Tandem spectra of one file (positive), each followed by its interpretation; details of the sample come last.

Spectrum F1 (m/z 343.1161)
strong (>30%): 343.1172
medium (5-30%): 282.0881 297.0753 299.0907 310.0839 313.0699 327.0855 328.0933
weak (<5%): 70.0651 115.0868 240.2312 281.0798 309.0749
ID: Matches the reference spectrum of zapotin. Formula C19H18O6, ion [M+H]+, structure COc1cccc(OC)c1-c1cc(=O)c2c(OC)c(OC)ccc2o1. The isomer 7,3',4',5'-tetramethoxyflavone (COc1ccc2c(=O)cc(-c3cc(OC)c(OC)c(OC)c3)oc2c1) fits about as well. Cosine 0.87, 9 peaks. Retention time: 5.8 min.
Fragment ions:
  281.0798 C17H13O4+ (C2H6O2 lost)
  282.0881 C17H14O4+•
  297.0753 C17H13O5+ (C2H6O lost)
  299.0907 C17H15O5+ (C2H4O lost)
  309.0749 C18H13O5+ (CH6O lost)
  310.0839 C18H14O5+•
  313.0699 C17H13O6+ (C2H6 lost)
  327.0855 C18H15O6+ (CH4 lost)
  328.0933 C18H16O6+•
  343.1172 precursor

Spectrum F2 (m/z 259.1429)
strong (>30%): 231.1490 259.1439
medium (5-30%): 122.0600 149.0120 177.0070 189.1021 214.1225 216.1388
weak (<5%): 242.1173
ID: Best ion formula, uncertain: C15H19N2O2+. Confidence 0.73. Retention time: 5.0 min.
Fragment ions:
  122.0600 C7H8NO+ (C8H11NO lost)
  189.1021 C11H13N2O+ (C4H6O lost)
  214.1225 C14H16NO+ (CH3NO lost)
  216.1388 C14H18NO+ (HNCO lost)
  231.1490 C14H19N2O+ (CO lost)
  242.1173 C15H16NO2+ (NH3 lost)
  259.1439 precursor

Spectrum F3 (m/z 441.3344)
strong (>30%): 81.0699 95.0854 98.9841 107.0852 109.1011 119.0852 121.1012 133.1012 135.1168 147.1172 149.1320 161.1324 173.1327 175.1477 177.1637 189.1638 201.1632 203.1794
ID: Composition C29H45O3+; not identified further. Confidence 1.00. Retention time: 5.9 min.
Fragment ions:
  81.0699 C6H9+
  95.0854 C7H11+
  107.0852 C8H11+
  109.1011 C8H13+
  119.0852 C9H11+
  121.1012 C9H13+
  133.1012 C10H13+
  135.1168 C10H15+
  147.1172 C11H15+
  149.1320 C11H17+
  161.1324 C12H17+
  173.1327 C13H17+
  175.1477 C13H19+
  177.1637 C13H21+
  189.1638 C14H21+
  201.1632 C15H21+
  203.1794 C15H23+

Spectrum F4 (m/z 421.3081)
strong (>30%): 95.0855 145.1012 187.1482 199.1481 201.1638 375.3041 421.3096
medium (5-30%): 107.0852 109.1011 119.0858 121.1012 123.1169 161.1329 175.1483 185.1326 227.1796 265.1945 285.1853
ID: Composition C29H41O2+; not identified further. Confidence 1.00. Retention time: 5.6 min.
Fragment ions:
  95.0855 C7H11+
  107.0852 C8H11+
  109.1011 C8H13+
  119.0858 C9H11+
  121.1012 C9H13+
  123.1169 C9H15+
  145.1012 C11H13+
  161.1329 C12H17+
  175.1483 C13H19+
  185.1326 C14H17+
  187.1482 C14H19+
  199.1481 C15H19+
  201.1638 C15H21+
  227.1796 C17H23+ (C12H18O2 lost)
  265.1945 C20H25+ (C9H16O2 lost)
  285.1853 C19H25O2+ (C10H16 lost)
  375.3041 C28H39+ (CH2O2 lost)
  421.3096 precursor

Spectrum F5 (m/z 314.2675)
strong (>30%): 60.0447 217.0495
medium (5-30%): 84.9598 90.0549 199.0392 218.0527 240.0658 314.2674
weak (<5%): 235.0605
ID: Composition C18H36NO3+; not identified further. Confidence 0.98. Retention time: 5.5 min.
Fragment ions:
  60.0447 C2H6NO+
  90.0549 C3H8NO2+
  314.2674 precursor

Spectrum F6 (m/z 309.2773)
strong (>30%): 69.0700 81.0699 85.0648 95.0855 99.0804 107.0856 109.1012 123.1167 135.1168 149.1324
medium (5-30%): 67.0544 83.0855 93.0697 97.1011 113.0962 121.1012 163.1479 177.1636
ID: Composition C20H37O2+; not identified further. Likely class: Fatty Acyls. Confidence 1.00. Retention time: 6.0 min.
Fragment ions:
  67.0544 C5H7+
  69.0700 C5H9+
  81.0699 C6H9+
  83.0855 C6H11+
  85.0648 C5H9O+
  93.0697 C7H9+
  95.0855 C7H11+
  97.1011 C7H13+
  99.0804 C6H11O+
  107.0856 C8H11+
  109.1012 C8H13+
  113.0962 C7H13O+ (C13H24O lost)
  121.1012 C9H13+ (C11H24O2 lost)
  123.1167 C9H15+ (C11H22O2 lost)
  135.1168 C10H15+ (C10H22O2 lost)
  149.1324 C11H17+ (C9H20O2 lost)
  163.1479 C12H19+ (C8H18O2 lost)
  177.1636 C13H21+ (C7H16O2 lost)

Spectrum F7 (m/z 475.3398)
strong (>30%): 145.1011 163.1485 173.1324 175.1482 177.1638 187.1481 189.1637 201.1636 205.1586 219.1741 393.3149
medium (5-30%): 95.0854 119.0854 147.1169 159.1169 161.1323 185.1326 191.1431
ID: Level 3: related to the [M+H]+ ion of a known compound, CC1CCC2(C(=O)O)CCC3(C)C(=CCC4C5(C)C(O)C(O)C(O)C(C)(C)C5CCC43C)C2C1(C)O, with -CH2O (-30.0106 Da). Ion C29H47O5+, neutral C29H46O5. Treat the relationship as a lead only. Retention time: 5.3 min.
Fragment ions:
  95.0854 C7H11+
  119.0854 C9H11+
  145.1011 C11H13+
  147.1169 C11H15+
  159.1169 C12H15+
  161.1323 C12H17+
  163.1485 C12H19+
  173.1324 C13H17+
  175.1482 C13H19+
  185.1326 C14H17+
  187.1481 C14H19+
  189.1637 C14H21+
  191.1431 C13H19O+
  201.1636 C15H21+
  205.1586 C14H21O+
  219.1741 C15H23O+
  393.3149 C28H41O+ (CH6O4 lost)

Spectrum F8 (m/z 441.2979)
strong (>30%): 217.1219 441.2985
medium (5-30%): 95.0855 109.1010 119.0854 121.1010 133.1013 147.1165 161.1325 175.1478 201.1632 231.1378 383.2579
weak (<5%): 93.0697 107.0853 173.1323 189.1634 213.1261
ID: Best ion formula, uncertain: C28H41O4+. Confidence 0.69. Retention time: 6.0 min.
Fragment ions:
  93.0697 C7H9+
  95.0855 C7H11+
  107.0853 C8H11+
  109.1010 C8H13+
  119.0854 C9H11+
  121.1010 C9H13+
  133.1013 C10H13+
  147.1165 C11H15+
  161.1325 C12H17+
  173.1323 C13H17+
  175.1478 C13H19+
  189.1634 C14H21+
  201.1632 C15H21+
  217.1219 C14H17O2+
  231.1378 C15H19O2+
  383.2579 C25H35O3+ (C3H6O lost)
  441.2985 precursor

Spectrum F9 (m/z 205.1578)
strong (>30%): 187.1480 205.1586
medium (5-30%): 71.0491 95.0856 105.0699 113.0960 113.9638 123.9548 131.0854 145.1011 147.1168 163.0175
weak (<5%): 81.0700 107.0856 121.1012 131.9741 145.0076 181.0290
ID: Composition C14H21O+; not identified further. Confidence 0.99. Retention time: 5.4 min.
Fragment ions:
  71.0491 C4H7O+ (C10H14 lost)
  81.0700 C6H9+ (C8H12O lost)
  95.0856 C7H11+ (C7H10O lost)
  105.0699 C8H9+ (C6H12O lost)
  107.0856 C8H11+ (C6H10O lost)
  113.0960 C7H13O+ (C7H8 lost)
  121.1012 C9H13+ (C5H8O lost)
  131.0854 C10H11+ (C4H10O lost)
  145.1011 C11H13+ (C3H8O lost)
  147.1168 C11H15+ (C3H6O lost)
  187.1480 C14H19+ (H2O lost)
  205.1586 precursor

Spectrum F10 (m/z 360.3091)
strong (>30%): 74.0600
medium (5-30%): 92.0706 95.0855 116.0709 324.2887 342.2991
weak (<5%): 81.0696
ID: Composition C20H42NO4+; not identified further. Likely class: Fatty Acyls. Confidence 0.99. Retention time: 5.6 min.
Fragment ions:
  74.0600 C3H8NO+
  81.0696 C6H9+
  92.0706 C3H10NO2+
  95.0855 C7H11+
  116.0709 C5H10NO2+
  324.2887 C20H38NO2+ (2 H2O lost)
  342.2991 C20H40NO3+ (H2O lost)

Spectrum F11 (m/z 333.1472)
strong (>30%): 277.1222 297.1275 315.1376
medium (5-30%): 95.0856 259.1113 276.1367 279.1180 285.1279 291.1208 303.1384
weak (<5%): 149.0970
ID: Best ion formula, uncertain: C22H21O3+. Confidence 0.60. Retention time: 4.8 min.
Fragment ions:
  95.0856 C7H11+
  149.0970 C10H13O+ (C12H8O2 lost)
  259.1113 C19H15O+ (C3H6O2 lost)
  277.1222 C19H17O2+ (C3H4O lost)
  285.1279 C21H17O+ (CH4O2 lost)
  297.1275 C22H17O+ (2 H2O lost)
  303.1384 C21H19O2+ (CH2O lost)
  315.1376 C22H19O2+ (H2O lost)

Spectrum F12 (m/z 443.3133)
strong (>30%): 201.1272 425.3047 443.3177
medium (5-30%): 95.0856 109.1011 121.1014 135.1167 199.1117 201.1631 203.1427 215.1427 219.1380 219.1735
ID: Composition C28H43O4+; not identified further. Confidence 0.99. Retention time: 5.9 min.
Fragment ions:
  95.0856 C7H11+
  109.1011 C8H13+
  121.1014 C9H13+
  135.1167 C10H15+
  199.1117 C14H15O+
  201.1272 C14H17O+
  201.1631 C15H21+
  203.1427 C14H19O+
  215.1427 C15H19O+
  219.1380 C14H19O2+
  219.1735 C15H23O+
  425.3047 C28H41O3+ (H2O lost)
  443.3177 precursor

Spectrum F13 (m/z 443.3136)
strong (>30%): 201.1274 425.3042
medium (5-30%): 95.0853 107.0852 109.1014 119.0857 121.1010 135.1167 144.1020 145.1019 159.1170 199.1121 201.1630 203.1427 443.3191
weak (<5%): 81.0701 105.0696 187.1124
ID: Composition C28H43O4+; not identified further. Confidence 0.99. Retention time: 5.5 min.
Fragment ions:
  81.0701 C6H9+
  95.0853 C7H11+
  105.0696 C8H9+
  107.0852 C8H11+
  109.1014 C8H13+
  119.0857 C9H11+
  121.1010 C9H13+
  135.1167 C10H15+
  145.1019 C11H13+
  159.1170 C12H15+
  187.1124 C13H15O+
  199.1121 C14H15O+
  201.1274 C14H17O+
  201.1630 C15H21+
  203.1427 C14H19O+
  425.3042 C28H41O3+ (H2O lost)
  443.3191 precursor

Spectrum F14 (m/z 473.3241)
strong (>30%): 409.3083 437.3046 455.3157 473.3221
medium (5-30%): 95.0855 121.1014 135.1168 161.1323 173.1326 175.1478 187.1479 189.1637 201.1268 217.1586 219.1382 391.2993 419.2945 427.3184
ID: Likely formula C29H44O5 ([M+H]+, ion C29H45O5+). Confidence 0.93. Retention time: 5.7 min.
Fragment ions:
  95.0855 C7H11+
  121.1014 C9H13+
  135.1168 C10H15+
  161.1323 C12H17+
  173.1326 C13H17+
  175.1478 C13H19+
  187.1479 C14H19+
  189.1637 C14H21+
  201.1268 C14H17O+
  217.1586 C15H21O+
  219.1382 C14H19O2+
  391.2993 C28H39O+ (CH6O4 lost)
  419.2945 C29H39O2+ (3 H2O lost)
  437.3046 C29H41O3+ (2 H2O lost)
  455.3157 C29H43O4+ (H2O lost)
  473.3221 precursor

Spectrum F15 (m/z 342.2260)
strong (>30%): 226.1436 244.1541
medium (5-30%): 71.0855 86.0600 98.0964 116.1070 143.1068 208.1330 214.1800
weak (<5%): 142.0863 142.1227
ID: Best ion formula, uncertain: C18H32NO5+. Confidence 0.82. Retention time: 4.7 min.
Fragment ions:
  71.0855 C5H11+
  86.0600 C4H8NO+
  98.0964 C6H12N+
  116.1070 C6H14NO+
  142.0863 C7H12NO2+
  142.1227 C8H16NO+
  143.1068 C8H15O2+ (C10H17NO3 lost)
  208.1330 C12H18NO2+ (C6H14O3 lost)
  214.1800 C12H24NO2+ (C6H8O3 lost)
  226.1436 C12H20NO3+ (C6H12O2 lost)
  244.1541 C12H22NO4+ (C6H10O lost)

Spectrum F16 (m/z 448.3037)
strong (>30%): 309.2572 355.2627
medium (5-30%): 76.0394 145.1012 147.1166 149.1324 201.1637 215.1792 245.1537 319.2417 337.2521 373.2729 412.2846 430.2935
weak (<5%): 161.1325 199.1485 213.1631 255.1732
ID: Composition C26H42NO5+; not identified further. Confidence 1.00. Retention time: 5.4 min.
Fragment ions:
  76.0394 C2H6NO2+
  145.1012 C11H13+
  147.1166 C11H15+
  149.1324 C11H17+
  161.1325 C12H17+
  199.1485 C15H19+
  201.1637 C15H21+
  213.1631 C16H21+
  215.1792 C16H23+
  245.1537 C16H21O2+
  309.2572 C23H33+ (C3H9NO5 lost)
  319.2417 C24H31+ (C2H11NO5 lost)
  337.2521 C24H33O+ (C2H9NO4 lost)
  355.2627 C24H35O2+ (C2H7NO3 lost)
  373.2729 C24H37O3+ (C2H5NO2 lost)
  412.2846 C26H38NO3+ (2 H2O lost)
  430.2935 C26H40NO4+ (H2O lost)

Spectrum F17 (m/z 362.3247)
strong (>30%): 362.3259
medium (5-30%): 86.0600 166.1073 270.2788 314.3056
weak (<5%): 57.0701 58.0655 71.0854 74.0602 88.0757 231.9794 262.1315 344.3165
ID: Composition C20H44NO4+; not identified further. Likely class: Organonitrogen compounds. Confidence 0.97. Retention time: 6.0 min.
Fragment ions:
  57.0701 C4H9+
  58.0655 C3H8N+
  71.0854 C5H11+
  74.0602 C3H8NO+
  86.0600 C4H8NO+
  88.0757 C4H10NO+
  166.1073 C6H16NO4+ (C14H28 lost)
  270.2788 C17H36NO+ (C3H8O3 lost)
  314.3056 C19H40NO2+ (CH4O2 lost)
  344.3165 C20H42NO3+ (H2O lost)
  362.3259 precursor

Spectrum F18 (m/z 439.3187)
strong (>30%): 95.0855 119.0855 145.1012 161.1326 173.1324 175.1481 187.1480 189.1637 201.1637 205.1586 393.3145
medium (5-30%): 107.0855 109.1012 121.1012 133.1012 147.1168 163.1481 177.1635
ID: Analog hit: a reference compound | C=C(C)C1CCC2(C(=O)O)CCC3(C)C(CCC4C5(C)CCC(=O)C(C)(C)C5C(O)CC43C)C12 | [M+H-H2O]+ | delta -14.0157 | -CH2. That gives C29H43O3+. Treat the relationship as a lead only. Retention time: 5.3 min.
Fragment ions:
  95.0855 C7H11+
  107.0855 C8H11+
  109.1012 C8H13+
  119.0855 C9H11+
  121.1012 C9H13+
  133.1012 C10H13+
  145.1012 C11H13+
  147.1168 C11H15+
  161.1326 C12H17+
  163.1481 C12H19+
  173.1324 C13H17+
  175.1481 C13H19+
  177.1635 C13H21+
  187.1480 C14H19+
  189.1637 C14H21+
  201.1637 C15H21+
  205.1586 C14H21O+
  393.3145 C28H41O+ (CH2O2 lost)

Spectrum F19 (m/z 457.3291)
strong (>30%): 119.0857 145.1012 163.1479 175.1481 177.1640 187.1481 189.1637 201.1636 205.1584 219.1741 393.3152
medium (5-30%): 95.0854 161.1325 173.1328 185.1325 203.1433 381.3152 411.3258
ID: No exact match. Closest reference: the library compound, C=C(C)C1CCC2(C(=O)O)CCC3(C)C(CCC4C5(C)CCC(=O)C(C)(C)C5C(O)CC43C)C12 ([M+H]+ 471.3469), shifted by -14.0157 (-CH2). That gives C29H44O4 ([M+H]+). Likely change: one CH2 fewer (demethylated form or lower homolog). Treat the relationship as a lead only. Retention time: 5.3 min.
Fragment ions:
  95.0854 C7H11+
  119.0857 C9H11+
  145.1012 C11H13+
  161.1325 C12H17+
  163.1479 C12H19+
  173.1328 C13H17+
  175.1481 C13H19+
  177.1640 C13H21+
  185.1325 C14H17+
  187.1481 C14H19+
  189.1637 C14H21+
  201.1636 C15H21+
  203.1433 C14H19O+
  205.1584 C14H21O+
  219.1741 C15H23O+
  393.3152 C28H41O+ (CH2O2 + H2O lost)

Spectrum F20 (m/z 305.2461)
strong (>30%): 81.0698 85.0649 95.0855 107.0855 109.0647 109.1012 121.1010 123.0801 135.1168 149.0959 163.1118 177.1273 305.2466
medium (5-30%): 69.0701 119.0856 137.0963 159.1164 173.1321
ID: Composition C20H33O2+; not identified further. Confidence 1.00. Retention time: 5.5 min.
Fragment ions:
  69.0701 C5H9+
  81.0698 C6H9+
  85.0649 C5H9O+
  95.0855 C7H11+
  107.0855 C8H11+ (C12H22O2 lost)
  109.0647 C7H9O+ (C13H24O lost)
  109.1012 C8H13+ (C12H20O2 lost)
  119.0856 C9H11+ (C11H22O2 lost)
  121.1010 C9H13+ (C11H20O2 lost)
  123.0801 C8H11O+ (C12H22O lost)
  135.1168 C10H15+ (C10H18O2 lost)
  137.0963 C9H13O+ (C11H20O lost)
  149.0959 C10H13O+ (C10H20O lost)
  159.1164 C12H15+ (C8H18O2 lost)
  163.1118 C11H15O+ (C9H18O lost)
  173.1321 C13H17+ (C7H16O2 lost)
  177.1273 C12H17O+ (C8H16O lost)
  305.2466 precursor

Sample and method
Species: Gorilla gorilla
Mass spectrometer: Q Exactive
Study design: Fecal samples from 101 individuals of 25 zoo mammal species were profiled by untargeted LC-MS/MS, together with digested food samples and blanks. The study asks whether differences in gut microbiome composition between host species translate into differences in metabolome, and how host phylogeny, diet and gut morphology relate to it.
Extract: 50% methanol
Method: LC-MS/MS, Q Exactive, DDA
Material: feces
Title: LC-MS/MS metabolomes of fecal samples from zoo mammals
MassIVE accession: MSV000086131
